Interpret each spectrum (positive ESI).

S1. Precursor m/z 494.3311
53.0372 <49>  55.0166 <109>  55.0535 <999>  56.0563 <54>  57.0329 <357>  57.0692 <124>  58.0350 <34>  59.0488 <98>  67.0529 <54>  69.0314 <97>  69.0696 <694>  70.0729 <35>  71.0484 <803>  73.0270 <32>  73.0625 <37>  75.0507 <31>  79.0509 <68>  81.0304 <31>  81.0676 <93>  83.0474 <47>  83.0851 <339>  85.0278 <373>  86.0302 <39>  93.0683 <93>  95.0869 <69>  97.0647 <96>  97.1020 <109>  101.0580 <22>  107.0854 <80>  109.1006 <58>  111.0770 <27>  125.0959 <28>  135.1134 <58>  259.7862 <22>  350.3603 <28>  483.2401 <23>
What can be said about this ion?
C24H48NO9+; most likely C24H44O9 as [M+NH4]+. No structure assigned. Estimated probability 0.98. RT 136 s.
Assigned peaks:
53.0372 C4H5+
55.0166 C3H3O+
55.0535 C4H7+
57.0329 C3H5O+
57.0692 C4H9+
59.0488 C3H7O+
67.0529 C5H7+
69.0696 C5H9+
71.0484 C4H7O+
83.0474 C5H7O+
83.0851 C6H11+
85.0278 C4H5O2+
93.0683 C7H9+
95.0869 C7H11+
97.0647 C6H9O+
97.1020 C7H13+
107.0854 C8H11+
109.1006 C8H13+

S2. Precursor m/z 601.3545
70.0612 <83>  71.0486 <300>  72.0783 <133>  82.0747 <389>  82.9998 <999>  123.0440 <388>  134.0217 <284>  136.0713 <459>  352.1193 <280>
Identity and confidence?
Not annotated. RT 139 s.

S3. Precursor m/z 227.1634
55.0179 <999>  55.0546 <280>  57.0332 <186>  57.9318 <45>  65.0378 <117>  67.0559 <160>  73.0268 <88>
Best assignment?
C13H23O3+; most likely C13H22O3 as [M+H]+. No structure assigned. Estimated probability 0.91. RT 139 s.
Assigned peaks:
55.0179 C3H3O+
55.0546 C4H7+
57.0332 C3H5O+
65.0378 C5H5+
73.0268 C3H5O2+
Candidates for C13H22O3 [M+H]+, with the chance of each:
8-ethenoxyoctyl prop-2-enoate, C=COCCCCCCCCOC(=O)C=C, p=12%
not listed, p=88%

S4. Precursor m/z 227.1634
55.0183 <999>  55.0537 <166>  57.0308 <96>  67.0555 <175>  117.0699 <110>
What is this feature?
C13H23O3+; most likely C13H22O3 as [M+H]+. No structure assigned. Estimated probability 0.91. RT 140 s.
Assigned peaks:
55.0183 C3H3O+
55.0537 C4H7+
67.0555 C5H7+
117.0699 C9H9+
Candidates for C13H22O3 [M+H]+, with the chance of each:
8-ethenoxyoctyl prop-2-enoate, C=COCCCCCCCCOC(=O)C=C, p=12%
not listed, p=88%

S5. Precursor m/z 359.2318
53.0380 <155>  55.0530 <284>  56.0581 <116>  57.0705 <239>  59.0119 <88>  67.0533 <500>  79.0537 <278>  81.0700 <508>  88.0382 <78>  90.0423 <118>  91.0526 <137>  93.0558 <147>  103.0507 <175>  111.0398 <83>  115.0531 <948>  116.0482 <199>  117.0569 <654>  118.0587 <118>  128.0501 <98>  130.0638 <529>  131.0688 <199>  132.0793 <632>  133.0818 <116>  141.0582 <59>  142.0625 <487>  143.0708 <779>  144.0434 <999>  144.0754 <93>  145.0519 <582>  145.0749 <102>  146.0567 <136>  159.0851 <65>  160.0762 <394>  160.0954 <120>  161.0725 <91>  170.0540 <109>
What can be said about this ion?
C21H31N2O3+; most likely C21H30N2O3 as [M+H]+. No structure assigned. Class: Carboxylic acids and derivatives. Estimated probability 0.98. RT 143 s.
Assigned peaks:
53.0380 C4H5+
55.0530 C4H7+
57.0705 C4H9+
59.0119 C2H3O2+
67.0533 C5H7+
79.0537 C6H7+
81.0700 C6H9+
88.0382 C3H6NO2+
91.0526 C7H7+
93.0558 C3H9O3+
103.0507 C3H7N2O2+
115.0531 C9H7+
116.0482 C8H6N+
128.0501 C9H6N+
130.0638 C9H8N+
132.0793 C9H10N+
143.0708 C7H11O3+
144.0434 C9H6NO+
145.0749 C9H9N2+
160.0762 C10H10NO+
160.0954 C7H14NO3+
Candidates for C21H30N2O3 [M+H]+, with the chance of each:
CCCCCCCCC(=O)NC(Cc1c[nH]c2ccccc12)C(=O)OC (in silico), p=18%
not listed, p=82%

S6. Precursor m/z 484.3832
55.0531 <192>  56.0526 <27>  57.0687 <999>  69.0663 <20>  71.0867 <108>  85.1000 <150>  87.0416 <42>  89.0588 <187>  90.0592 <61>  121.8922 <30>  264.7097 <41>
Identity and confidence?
C24H54NO8+; most likely C24H50O8 as [M+NH4]+. No structure assigned. Class: Organooxygen compounds. Estimated probability 0.91. RT 144 s.
Assigned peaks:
55.0531 C4H7+
57.0687 C4H9+
71.0867 C5H11+
85.1000 C6H13+
89.0588 C4H9O2+
Candidates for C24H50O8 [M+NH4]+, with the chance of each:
CCCCCCCCCCOCCOCCOCCOCCOCCOCCOCCO, p=50%
CC(C)CCCCCCCOCCOCCOCCOCCOCCOCCOCCO, p=5%
CCCCCCCCOCCOCCOCCOCCOCCOCCOCCOCC, p=4%
not listed, p=41%

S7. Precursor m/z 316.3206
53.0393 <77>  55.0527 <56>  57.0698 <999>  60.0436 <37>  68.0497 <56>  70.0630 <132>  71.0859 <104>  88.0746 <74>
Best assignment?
Ion formula C19H42NO2+; adduct and structure open. Class: Organonitrogen compounds. Estimated probability 1.00. RT 145 s.
Assigned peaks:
53.0393 C4H5+
55.0527 C4H7+
57.0698 C4H9+
68.0497 C4H6N+
71.0859 C5H11+
88.0746 C4H10NO+

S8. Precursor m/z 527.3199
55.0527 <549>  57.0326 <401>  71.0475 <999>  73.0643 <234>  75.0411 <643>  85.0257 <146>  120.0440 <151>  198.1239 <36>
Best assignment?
C26H48NaO9+; most likely C26H48O9 as [M+Na]+. No structure assigned. Another ion of the same compound would help confirm this. Estimated probability 0.91. RT 147 s.
Assigned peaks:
55.0527 C4H7+
57.0326 C3H5O+
71.0475 C4H7O+
73.0643 C4H9O+
85.0257 C2H6NaO2+

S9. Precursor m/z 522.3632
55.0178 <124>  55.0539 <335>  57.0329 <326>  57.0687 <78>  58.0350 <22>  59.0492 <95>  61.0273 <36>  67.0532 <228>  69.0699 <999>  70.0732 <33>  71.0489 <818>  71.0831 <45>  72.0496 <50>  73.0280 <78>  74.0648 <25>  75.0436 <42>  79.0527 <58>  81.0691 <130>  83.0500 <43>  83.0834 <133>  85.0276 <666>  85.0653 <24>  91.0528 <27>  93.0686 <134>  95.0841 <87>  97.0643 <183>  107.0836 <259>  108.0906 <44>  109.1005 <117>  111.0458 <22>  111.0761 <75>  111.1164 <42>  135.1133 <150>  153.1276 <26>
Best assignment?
C26H52NO9+; most likely C26H48O9 as [M+NH4]+. No structure assigned. Class: Fatty Acyls. Estimated probability 0.99. RT 148 s.
Assigned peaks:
55.0178 C3H3O+
55.0539 C4H7+
57.0329 C3H5O+
57.0687 C4H9+
59.0492 C3H7O+
67.0532 C5H7+
69.0699 C5H9+
71.0489 C4H7O+
73.0280 C3H5O2+
75.0436 C3H7O2+
79.0527 C6H7+
81.0691 C6H9+
83.0500 C5H7O+
85.0276 C4H5O2+
93.0686 C7H9+
95.0841 C7H11+
97.0643 C6H9O+
107.0836 C8H11+
109.1005 C8H13+
111.1164 C8H15+
Candidates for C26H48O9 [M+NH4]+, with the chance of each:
Rha-C10-C10, CCCCCCCC(CC(=O)O)OC(=O)CC(CCCCCCC)OC1OC(C)C(O)C(O)C1O, p=30%
not listed, p=70%

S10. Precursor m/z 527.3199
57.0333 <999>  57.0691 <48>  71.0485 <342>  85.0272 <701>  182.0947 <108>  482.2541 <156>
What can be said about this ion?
C26H48NaO9+; most likely C26H48O9 as [M+Na]+. No structure assigned. Another ion of the same compound would help confirm this. Estimated probability 0.91. RT 149 s.
Assigned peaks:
57.0333 C3H5O+
57.0691 C4H9+
71.0485 C4H7O+

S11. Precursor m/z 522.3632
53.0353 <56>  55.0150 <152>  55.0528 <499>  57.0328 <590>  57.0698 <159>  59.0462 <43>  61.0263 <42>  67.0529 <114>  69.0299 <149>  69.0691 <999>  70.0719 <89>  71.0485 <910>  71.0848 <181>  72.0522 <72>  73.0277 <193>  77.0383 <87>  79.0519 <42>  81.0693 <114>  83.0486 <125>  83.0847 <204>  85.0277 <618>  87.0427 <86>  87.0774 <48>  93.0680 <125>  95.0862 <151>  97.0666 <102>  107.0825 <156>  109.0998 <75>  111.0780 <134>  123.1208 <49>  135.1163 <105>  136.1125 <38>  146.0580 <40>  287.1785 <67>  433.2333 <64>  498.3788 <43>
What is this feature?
C26H52NO9+; most likely C26H48O9 as [M+NH4]+. No structure assigned. Class: Fatty Acyls. Estimated probability 0.98. RT 150 s.
Assigned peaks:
55.0528 C4H7+
57.0328 C3H5O+
57.0698 C4H9+
67.0529 C5H7+
69.0691 C5H9+
71.0485 C4H7O+
71.0848 C5H11+
73.0277 C3H5O2+
77.0383 C6H5+
81.0693 C6H9+
83.0486 C5H7O+
83.0847 C6H11+
85.0277 C4H5O2+
87.0427 C4H7O2+
93.0680 C7H9+
95.0862 C7H11+
109.0998 C8H13+
135.1163 C10H15+
287.1785 C22H23+
Candidates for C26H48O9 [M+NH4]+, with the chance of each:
Rha-C10-C10, CCCCCCCC(CC(=O)O)OC(=O)CC(CCCCCCC)OC1OC(C)C(O)C(O)C1O, p=30%
not listed, p=70%

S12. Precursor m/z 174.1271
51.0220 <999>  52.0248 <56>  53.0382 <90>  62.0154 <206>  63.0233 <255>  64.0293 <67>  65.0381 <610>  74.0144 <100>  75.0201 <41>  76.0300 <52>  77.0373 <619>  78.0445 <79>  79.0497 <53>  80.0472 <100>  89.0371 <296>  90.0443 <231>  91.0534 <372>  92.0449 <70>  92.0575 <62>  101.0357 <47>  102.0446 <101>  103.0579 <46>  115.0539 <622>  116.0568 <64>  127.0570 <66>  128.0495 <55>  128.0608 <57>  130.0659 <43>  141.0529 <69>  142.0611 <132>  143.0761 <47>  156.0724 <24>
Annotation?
Ion formula C12H16N+; adduct and structure open. Estimated probability 1.00. RT 152 s.
Assigned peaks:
51.0220 C4H3+
53.0382 C4H5+
63.0233 C5H3+
65.0381 C5H5+
77.0373 C6H5+ (C6H11N lost)
89.0371 C7H5+ (C5H11N lost)
91.0534 C7H7+ (C5H9N lost)
115.0539 C9H7+ (C3H9N lost)
130.0659 C9H8N+ (C3H8 lost)

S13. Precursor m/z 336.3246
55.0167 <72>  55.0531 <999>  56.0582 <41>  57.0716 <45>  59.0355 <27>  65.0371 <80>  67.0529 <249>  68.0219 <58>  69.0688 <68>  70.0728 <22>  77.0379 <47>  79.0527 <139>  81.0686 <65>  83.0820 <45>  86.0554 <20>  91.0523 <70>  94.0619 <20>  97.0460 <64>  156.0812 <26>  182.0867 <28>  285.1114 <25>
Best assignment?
Ion formula C22H42NO+; adduct and structure open. Estimated probability 0.94. RT 175 s.
Assigned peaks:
55.0167 C3H3O+
55.0531 C4H7+
65.0371 C5H5+
67.0529 C5H7+
69.0688 C5H9+
77.0379 C6H5+
79.0527 C6H7+
81.0686 C6H9+
91.0523 C7H7+

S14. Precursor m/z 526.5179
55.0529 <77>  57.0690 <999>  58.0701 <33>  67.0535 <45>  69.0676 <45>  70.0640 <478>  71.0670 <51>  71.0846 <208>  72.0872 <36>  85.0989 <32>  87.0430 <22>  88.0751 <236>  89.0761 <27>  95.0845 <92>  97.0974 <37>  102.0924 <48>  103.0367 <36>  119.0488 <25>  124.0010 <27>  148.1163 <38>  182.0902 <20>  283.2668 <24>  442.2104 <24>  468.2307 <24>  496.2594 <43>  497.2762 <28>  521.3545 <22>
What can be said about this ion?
Ion formula C33H68NO3+; adduct and structure open. Estimated probability 0.96. RT 181 s.
Assigned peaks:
55.0529 C4H7+
57.0690 C4H9+
67.0535 C5H7+
71.0846 C5H11+
95.0845 C7H11+

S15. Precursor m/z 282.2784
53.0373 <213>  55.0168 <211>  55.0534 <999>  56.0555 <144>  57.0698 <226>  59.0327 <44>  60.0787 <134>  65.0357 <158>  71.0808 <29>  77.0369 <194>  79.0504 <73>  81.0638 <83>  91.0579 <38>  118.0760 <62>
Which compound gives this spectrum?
Ion formula C18H36NO+; adduct and structure open. Class: Fatty Acyls. May be an in-source fragment. Estimated probability 1.00. RT 183 s.
Assigned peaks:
53.0373 C4H5+
55.0168 C3H3O+
55.0534 C4H7+
57.0698 C4H9+
77.0369 C6H5+

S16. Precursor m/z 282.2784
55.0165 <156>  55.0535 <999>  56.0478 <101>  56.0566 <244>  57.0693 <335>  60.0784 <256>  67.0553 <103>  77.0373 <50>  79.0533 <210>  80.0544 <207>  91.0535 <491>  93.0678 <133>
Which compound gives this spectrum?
Ion formula C18H36NO+; adduct and structure open. Class: Fatty Acyls. May be an in-source fragment. Estimated probability 1.00. RT 183 s.
Assigned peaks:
55.0165 C3H3O+
55.0535 C4H7+
56.0478 C3H6N+
57.0693 C4H9+
67.0553 C5H7+
77.0373 C6H5+
79.0533 C6H7+
91.0535 C7H7+

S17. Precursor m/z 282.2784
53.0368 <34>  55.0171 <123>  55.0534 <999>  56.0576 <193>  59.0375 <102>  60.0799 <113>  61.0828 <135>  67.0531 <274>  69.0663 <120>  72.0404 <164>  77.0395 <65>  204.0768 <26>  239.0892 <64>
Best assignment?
Ion formula C18H36NO+; adduct and structure open. May be an in-source fragment. Estimated probability 1.00. RT 183 s.
Assigned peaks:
55.0171 C3H3O+
55.0534 C4H7+
60.0799 C3H10N+
67.0531 C5H7+
77.0395 C6H5+

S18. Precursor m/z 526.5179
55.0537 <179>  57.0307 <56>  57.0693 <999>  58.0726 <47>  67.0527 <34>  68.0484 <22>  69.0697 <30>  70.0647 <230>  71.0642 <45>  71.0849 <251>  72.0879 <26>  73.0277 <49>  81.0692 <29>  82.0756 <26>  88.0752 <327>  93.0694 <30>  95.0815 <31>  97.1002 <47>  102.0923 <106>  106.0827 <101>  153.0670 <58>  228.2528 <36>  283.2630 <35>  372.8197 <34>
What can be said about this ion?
Ion formula C33H68NO3+; adduct and structure open. Estimated probability 0.96. RT 184 s.
Assigned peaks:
55.0537 C4H7+
57.0693 C4H9+
71.0849 C5H11+
73.0277 C3H5O2+
97.1002 C7H13+

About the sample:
Organism: Antarctic bacteria
MS platform: Agilent QTOF
Study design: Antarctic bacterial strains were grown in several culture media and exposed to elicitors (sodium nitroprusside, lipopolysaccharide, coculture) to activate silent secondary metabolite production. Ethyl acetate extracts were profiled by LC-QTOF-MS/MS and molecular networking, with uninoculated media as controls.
Sample: treatment: lipopolysaccharide (LPS); medium: CGA
Study: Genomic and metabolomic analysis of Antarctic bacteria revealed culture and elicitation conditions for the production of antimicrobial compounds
